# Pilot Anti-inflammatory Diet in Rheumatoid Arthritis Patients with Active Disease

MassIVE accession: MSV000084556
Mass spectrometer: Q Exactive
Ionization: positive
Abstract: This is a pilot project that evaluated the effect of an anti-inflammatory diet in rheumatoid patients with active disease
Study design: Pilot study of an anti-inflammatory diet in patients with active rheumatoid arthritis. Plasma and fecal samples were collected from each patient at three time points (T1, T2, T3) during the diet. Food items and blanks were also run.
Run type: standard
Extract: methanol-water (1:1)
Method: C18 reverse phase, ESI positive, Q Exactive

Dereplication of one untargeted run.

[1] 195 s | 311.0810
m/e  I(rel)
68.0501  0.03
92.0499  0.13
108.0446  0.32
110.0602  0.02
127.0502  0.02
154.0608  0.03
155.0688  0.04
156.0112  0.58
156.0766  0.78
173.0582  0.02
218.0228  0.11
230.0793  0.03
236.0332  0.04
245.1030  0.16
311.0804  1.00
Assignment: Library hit: Sulfadimethoxine; C12H14N4O4S; [M+H]+; COc1nc(NS(=O)(=O)c2ccc(N)cc2)cc(OC)n1. The spectrum does not separate it from Sulfadoxine (COc1ncnc(NS(=O)(=O)c2ccc(N)cc2)c1OC).
Peaks:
  m/z 92.0499 C6H6N+
  m/z 108.0446 C6H6NO+
  m/z 110.0602 C6H8NO+
  m/z 127.0502 C5H7N2O2+
  m/z 154.0608 C6H8N3O2+
  m/z 156.0112 C6H6NO2S+
  m/z 156.0766 C6H10N3O2+
  m/z 218.0228 C6H8N3O4S+ loss of C6H7N
  m/z 245.1030 C12H13N4O2+ loss of H2O2S
  m/z 311.0804 C12H15N4O4S+ (precursor)

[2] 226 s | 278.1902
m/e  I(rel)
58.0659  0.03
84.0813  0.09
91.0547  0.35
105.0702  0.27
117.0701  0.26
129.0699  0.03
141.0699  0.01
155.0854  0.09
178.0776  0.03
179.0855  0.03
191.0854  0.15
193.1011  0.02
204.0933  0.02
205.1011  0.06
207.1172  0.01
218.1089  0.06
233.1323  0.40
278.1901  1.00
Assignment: [M+H]+ of Amitriptyline (C20H23N); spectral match. CN(C)CCC=C1c2ccccc2CCc2ccccc21.
Peaks:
  m/z 58.0659 C3H8N+ dimethyliminium
  m/z 84.0813 C5H10N+
  m/z 91.0547 C7H7+ benzyl/tropylium
  m/z 105.0702 C8H9+
  m/z 117.0701 C9H9+
  m/z 129.0699 C10H9+
  m/z 141.0699 C11H9+
  m/z 155.0854 C12H11+
  m/z 179.0855 C14H11+ loss of C6H13N
  m/z 191.0854 C15H11+ loss of C5H13N
  m/z 193.1011 C15H13+ loss of C5H11N
  m/z 205.1011 C16H13+ (*C=C1c2ccccc2CCc2ccccc21)
  m/z 207.1172 C16H15+ (*C=C1c2ccccc2CCc2ccccc21)
  m/z 218.1089 C17H14+•
  m/z 233.1323 C18H17+ loss of C2H7N
  m/z 278.1901 C20H24N+ (precursor)

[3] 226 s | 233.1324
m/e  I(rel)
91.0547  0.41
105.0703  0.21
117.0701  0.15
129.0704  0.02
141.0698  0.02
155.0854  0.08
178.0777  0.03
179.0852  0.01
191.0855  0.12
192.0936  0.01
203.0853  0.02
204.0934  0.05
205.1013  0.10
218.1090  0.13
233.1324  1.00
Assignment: The ion is C18H17+.
Peaks:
  m/z 91.0547 C7H7+
  m/z 105.0703 C8H9+
  m/z 117.0701 C9H9+
  m/z 155.0854 C12H11+ loss of C6H6
  m/z 191.0855 C15H11+ loss of C3H6
  m/z 203.0853 C16H11+ loss of C2H6
  m/z 204.0934 C16H12+•
  m/z 205.1013 C16H13+ loss of C2H4
  m/z 218.1090 C17H14+•
  m/z 233.1324 C18H17+ (precursor)

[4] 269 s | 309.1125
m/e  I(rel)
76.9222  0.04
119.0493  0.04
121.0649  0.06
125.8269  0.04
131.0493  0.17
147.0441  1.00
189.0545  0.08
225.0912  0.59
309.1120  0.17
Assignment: Level 2: Bisdemethoxycurcumin | C19H16O4 | [M+H]+ | O=C(C=Cc1ccc(O)cc1)CC(=O)C=Cc1ccc(O)cc1 Could also be 5-hydroxy-1,7-bis(4-hydroxyphenyl)hepta-1,4,6-trien-3-one (O=C(C=Cc1ccc(O)cc1)C=C(O)C=Cc1ccc(O)cc1).
Peaks:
  m/z 119.0493 C8H7O+
  m/z 121.0649 C8H9O+
  m/z 131.0493 C9H7O+
  m/z 147.0441 C9H7O2+
  m/z 189.0545 C11H9O3+
  m/z 225.0912 C15H13O2+ loss of C4H4O2
  m/z 309.1120 C19H17O4+ (precursor)

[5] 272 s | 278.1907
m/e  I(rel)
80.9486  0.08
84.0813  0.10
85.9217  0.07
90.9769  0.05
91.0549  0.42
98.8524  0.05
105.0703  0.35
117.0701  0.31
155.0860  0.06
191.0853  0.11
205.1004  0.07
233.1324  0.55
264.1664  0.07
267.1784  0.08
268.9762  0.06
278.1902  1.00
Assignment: The ion is C20H24N+. Class: Dibenzocycloheptenes.
Peaks:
  m/z 84.0813 C5H10N+
  m/z 91.0549 C7H7+
  m/z 105.0703 C8H9+
  m/z 117.0701 C9H9+
  m/z 155.0860 C12H11+
  m/z 191.0853 C15H11+ loss of C5H13N
  m/z 233.1324 C18H17+ loss of C2H7N
  m/z 278.1902 C20H24N+ (precursor)

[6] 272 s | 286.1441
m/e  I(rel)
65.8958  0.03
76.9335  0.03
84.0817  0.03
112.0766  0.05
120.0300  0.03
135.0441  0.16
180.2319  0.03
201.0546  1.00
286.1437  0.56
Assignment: The ion is C17H20NO3+.
Peaks:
  m/z 112.0766 C6H10NO+
  m/z 135.0441 C8H7O2+
  m/z 201.0546 C12H9O3+ loss of C5H11N
  m/z 286.1437 C17H20NO3+ (precursor)

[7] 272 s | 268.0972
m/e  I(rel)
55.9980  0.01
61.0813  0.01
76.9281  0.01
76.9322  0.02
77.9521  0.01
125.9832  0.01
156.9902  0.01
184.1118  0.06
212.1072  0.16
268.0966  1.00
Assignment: The ion is C16H14NO3+. Class: Coumarins and derivatives. Possibly formed in the source.
Peaks:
  m/z 184.1118 C13H14N+ loss of C3O3
  m/z 212.1072 C14H14NO+ loss of C2O2
  m/z 268.0966 C16H14NO3+ (precursor)

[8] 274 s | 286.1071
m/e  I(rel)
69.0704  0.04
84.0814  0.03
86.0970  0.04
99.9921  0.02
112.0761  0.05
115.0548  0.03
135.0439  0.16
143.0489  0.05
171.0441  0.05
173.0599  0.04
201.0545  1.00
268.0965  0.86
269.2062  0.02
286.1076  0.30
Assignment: Ion C16H16NO4+, likely [M+H]+ of C16H15NO4; structure open. Class: Benzodioxoles.
Candidates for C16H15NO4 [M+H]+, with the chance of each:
  0.15 O=C(C=CC=Cc1ccc2c(c1)OCO2)N1CCCC1=O (in silico)
  0.85 not listed
Peaks:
  m/z 69.0704 C5H9+
  m/z 112.0761 C6H10NO+
  m/z 135.0439 C8H7O2+
  m/z 143.0489 C10H7O+
  m/z 171.0441 C11H7O2+
  m/z 201.0545 C12H9O3+ loss of C4H7NO
  m/z 268.0965 C16H14NO3+ loss of H2O
  m/z 286.1076 C16H16NO4+ (precursor)

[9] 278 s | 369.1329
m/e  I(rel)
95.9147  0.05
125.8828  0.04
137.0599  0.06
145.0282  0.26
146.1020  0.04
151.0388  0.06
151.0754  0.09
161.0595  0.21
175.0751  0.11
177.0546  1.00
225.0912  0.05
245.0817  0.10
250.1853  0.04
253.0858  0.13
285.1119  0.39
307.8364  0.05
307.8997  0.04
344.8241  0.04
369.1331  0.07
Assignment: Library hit: curcumin; C21H20O6; [M+H]+; COc1cc(C=CC(=O)CC(=O)C=Cc2ccc(O)c(OC)c2)ccc1O. Could also be COc1cc(C=CC(=O)C=C(O)C=Cc2ccc(O)c(OC)c2)ccc1O.
Peaks:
  m/z 137.0599 C8H9O2+
  m/z 145.0282 C9H5O2+
  m/z 151.0388 C8H7O3+
  m/z 151.0754 C9H11O2+
  m/z 161.0595 C10H9O2+
  m/z 175.0751 C11H11O2+
  m/z 177.0546 C10H9O3+
  m/z 225.0912 C15H13O2+
  m/z 245.0817 C14H13O4+
  m/z 253.0858 C16H13O3+
  m/z 285.1119 C17H17O4+ loss of C4H4O2
  m/z 369.1331 C21H21O6+ (precursor)

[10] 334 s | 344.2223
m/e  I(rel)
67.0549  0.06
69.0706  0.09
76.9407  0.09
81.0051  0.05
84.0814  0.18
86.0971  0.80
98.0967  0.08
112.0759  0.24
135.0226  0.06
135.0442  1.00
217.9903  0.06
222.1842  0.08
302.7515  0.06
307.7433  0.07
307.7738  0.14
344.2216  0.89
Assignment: C21H29NO3, seen as [M+H]+. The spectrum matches Piperolein B, O=C(CCCCCCC=Cc1ccc2c(c1)OCO2)N1CCCCC1 (MSI level 2).
Peaks:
  m/z 69.0706 C5H9+
  m/z 84.0814 C5H10N+ tetrahydropyridinium (piperidine type)
  m/z 86.0971 C5H12N+ (*N1CCCCC1)
  m/z 98.0967 C6H12N+
  m/z 112.0759 C6H10NO+ (*C(=O)N1CCCCC1)
  m/z 135.0442 C8H7O2+
  m/z 344.2216 C21H30NO3+ (precursor)

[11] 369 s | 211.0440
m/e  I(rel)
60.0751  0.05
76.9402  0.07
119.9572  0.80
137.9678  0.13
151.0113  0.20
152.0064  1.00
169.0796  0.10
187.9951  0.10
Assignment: Unassigned.

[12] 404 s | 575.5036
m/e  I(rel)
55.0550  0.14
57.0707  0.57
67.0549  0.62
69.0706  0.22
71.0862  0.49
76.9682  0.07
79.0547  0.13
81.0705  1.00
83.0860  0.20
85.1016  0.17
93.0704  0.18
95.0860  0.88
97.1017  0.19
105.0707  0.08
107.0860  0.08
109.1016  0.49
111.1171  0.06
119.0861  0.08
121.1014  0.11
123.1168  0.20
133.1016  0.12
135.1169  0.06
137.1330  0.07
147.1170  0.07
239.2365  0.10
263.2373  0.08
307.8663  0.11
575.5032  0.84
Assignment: Ion C37H67O4+, likely [M+H-H2O]+ of C37H68O5; structure open. Class: Glycerolipids.
Peaks:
  m/z 55.0550 C4H7+
  m/z 57.0707 C4H9+
  m/z 67.0549 C5H7+
  m/z 69.0706 C5H9+
  m/z 71.0862 C5H11+
  m/z 79.0547 C6H7+
  m/z 81.0705 C6H9+
  m/z 83.0860 C6H11+
  m/z 85.1016 C6H13+
  m/z 93.0704 C7H9+
  m/z 95.0860 C7H11+
  m/z 97.1017 C7H13+
  m/z 105.0707 C8H9+
  m/z 107.0860 C8H11+
  m/z 109.1016 C8H13+
  m/z 111.1171 C8H15+
  m/z 119.0861 C9H11+
  m/z 121.1014 C9H13+
  m/z 123.1168 C9H15+
  m/z 133.1016 C10H13+
  m/z 135.1169 C10H15+
  m/z 137.1330 C10H17+
  m/z 147.1170 C11H15+
  m/z 239.2365 C16H31O+
  m/z 263.2373 C18H31O+
  m/z 575.5032 C37H67O4+ (precursor)

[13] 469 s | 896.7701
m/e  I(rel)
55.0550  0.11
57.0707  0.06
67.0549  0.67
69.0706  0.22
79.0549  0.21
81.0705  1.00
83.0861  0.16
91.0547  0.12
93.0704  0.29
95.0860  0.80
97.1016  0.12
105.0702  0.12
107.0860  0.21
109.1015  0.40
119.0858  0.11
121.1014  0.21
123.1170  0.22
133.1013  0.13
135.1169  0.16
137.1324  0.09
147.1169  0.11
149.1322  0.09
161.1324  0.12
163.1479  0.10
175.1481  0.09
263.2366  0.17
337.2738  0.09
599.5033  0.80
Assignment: Level 3: TG 54:6 | C57H98O6 | [M+NH4]+.
Peaks:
  m/z 55.0550 C4H7+
  m/z 57.0707 C4H9+
  m/z 67.0549 C5H7+
  m/z 69.0706 C5H9+
  m/z 79.0549 C6H7+
  m/z 81.0705 C6H9+
  m/z 83.0861 C6H11+
  m/z 91.0547 C7H7+
  m/z 93.0704 C7H9+
  m/z 95.0860 C7H11+
  m/z 97.1016 C7H13+
  m/z 105.0702 C8H9+
  m/z 107.0860 C8H11+
  m/z 109.1015 C8H13+
  m/z 119.0858 C9H11+
  m/z 121.1014 C9H13+
  m/z 123.1170 C9H15+
  m/z 133.1013 C10H13+
  m/z 135.1169 C10H15+
  m/z 137.1324 C10H17+
  m/z 147.1169 C11H15+
  m/z 149.1322 C11H17+
  m/z 161.1324 C12H17+
  m/z 163.1479 C12H19+
  m/z 175.1481 C13H19+
  m/z 263.2366 C18H31O+
  m/z 337.2738 C21H37O3+
  m/z 599.5033 C39H67O4+

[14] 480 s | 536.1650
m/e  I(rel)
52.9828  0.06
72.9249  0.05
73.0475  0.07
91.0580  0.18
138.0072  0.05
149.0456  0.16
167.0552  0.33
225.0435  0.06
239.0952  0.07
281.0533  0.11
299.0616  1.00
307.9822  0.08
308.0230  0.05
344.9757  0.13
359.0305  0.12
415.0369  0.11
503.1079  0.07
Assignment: Unassigned.

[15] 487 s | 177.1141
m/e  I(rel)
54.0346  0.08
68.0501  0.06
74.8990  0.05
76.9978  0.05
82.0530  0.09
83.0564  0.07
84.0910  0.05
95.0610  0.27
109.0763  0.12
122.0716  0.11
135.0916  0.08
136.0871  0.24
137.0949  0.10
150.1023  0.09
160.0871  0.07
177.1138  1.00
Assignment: The ion is C9H13N4+.
Peaks:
  m/z 54.0346 C3H4N+
  m/z 68.0501 C4H6N+
  m/z 95.0610 C5H7N2+ loss of C4H6N2
  m/z 109.0763 C6H9N2+ loss of C3H4N2
  m/z 122.0716 C6H8N3+ loss of C3H5N
  m/z 135.0916 C8H11N2+ loss of CH2N2
  m/z 136.0871 C7H10N3+ loss of C2H3N
  m/z 137.0949 C7H11N3+•
  m/z 150.1023 C8H12N3+ loss of HCN
  m/z 160.0871 C9H10N3+ loss of NH3
  m/z 177.1138 C9H13N4+ (precursor)

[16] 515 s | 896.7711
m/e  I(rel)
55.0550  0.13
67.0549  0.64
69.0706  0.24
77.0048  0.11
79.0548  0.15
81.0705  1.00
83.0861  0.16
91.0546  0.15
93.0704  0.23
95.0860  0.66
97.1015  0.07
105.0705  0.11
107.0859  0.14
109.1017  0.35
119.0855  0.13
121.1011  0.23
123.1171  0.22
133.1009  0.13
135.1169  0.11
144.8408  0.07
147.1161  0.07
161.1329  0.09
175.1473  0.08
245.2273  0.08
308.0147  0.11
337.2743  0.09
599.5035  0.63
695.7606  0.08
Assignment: [M+NH4]+ of TG 54:6, C57H98O6 (rule-based lipid annotation).
Peaks:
  m/z 55.0550 C4H7+
  m/z 67.0549 C5H7+
  m/z 69.0706 C5H9+
  m/z 79.0548 C6H7+
  m/z 81.0705 C6H9+
  m/z 83.0861 C6H11+
  m/z 91.0546 C7H7+
  m/z 93.0704 C7H9+
  m/z 95.0860 C7H11+
  m/z 97.1015 C7H13+
  m/z 105.0705 C8H9+
  m/z 107.0859 C8H11+
  m/z 109.1017 C8H13+
  m/z 119.0855 C9H11+
  m/z 121.1011 C9H13+
  m/z 123.1171 C9H15+
  m/z 133.1009 C10H13+
  m/z 135.1169 C10H15+
  m/z 147.1161 C11H15+
  m/z 161.1329 C12H17+
  m/z 245.2273 C18H29+
  m/z 337.2743 C21H37O3+
  m/z 599.5035 C39H67O4+

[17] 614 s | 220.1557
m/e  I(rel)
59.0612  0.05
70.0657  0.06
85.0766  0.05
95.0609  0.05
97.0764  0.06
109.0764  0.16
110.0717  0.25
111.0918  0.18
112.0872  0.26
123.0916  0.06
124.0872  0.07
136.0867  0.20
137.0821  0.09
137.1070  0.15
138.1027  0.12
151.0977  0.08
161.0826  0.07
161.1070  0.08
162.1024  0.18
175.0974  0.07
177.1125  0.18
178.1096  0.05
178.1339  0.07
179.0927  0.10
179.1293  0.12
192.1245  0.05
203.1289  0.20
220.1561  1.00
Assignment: The ion is C11H18N5+. Another ion of the same compound would help confirm this.
Peaks:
  m/z 59.0612 C2H7N2+
  m/z 70.0657 C4H8N+
  m/z 85.0766 C4H9N2+
  m/z 95.0609 C5H7N2+
  m/z 97.0764 C5H9N2+
  m/z 109.0764 C6H9N2+
  m/z 110.0717 C5H8N3+
  m/z 111.0918 C6H11N2+
  m/z 112.0872 C5H10N3+
  m/z 123.0916 C7H11N2+ loss of C4H7N3
  m/z 124.0872 C6H10N3+ loss of C5H8N2
  m/z 136.0867 C7H10N3+ loss of C4H8N2
  m/z 137.0821 C6H9N4+ loss of C5H9N
  m/z 137.1070 C8H13N2+ loss of C3H5N3
  m/z 138.1027 C7H12N3+ loss of C4H6N2
  m/z 151.0977 C7H11N4+ loss of C4H7N
  m/z 161.0826 C8H9N4+ loss of C3H9N
  m/z 161.1070 C10H13N2+ loss of CH5N3
  m/z 162.1024 C9H12N3+ loss of C2H6N2
  m/z 175.0974 C9H11N4+ loss of C2H7N
  m/z 178.1096 C8H12N5+ loss of C3H6
  m/z 178.1339 C10H16N3+ loss of CH2N2
  m/z 179.1293 C9H15N4+ loss of C2H3N
  m/z 192.1245 C9H14N5+ loss of C2H4
  m/z 203.1289 C11H15N4+ loss of NH3
  m/z 220.1561 C11H18N5+ (precursor)
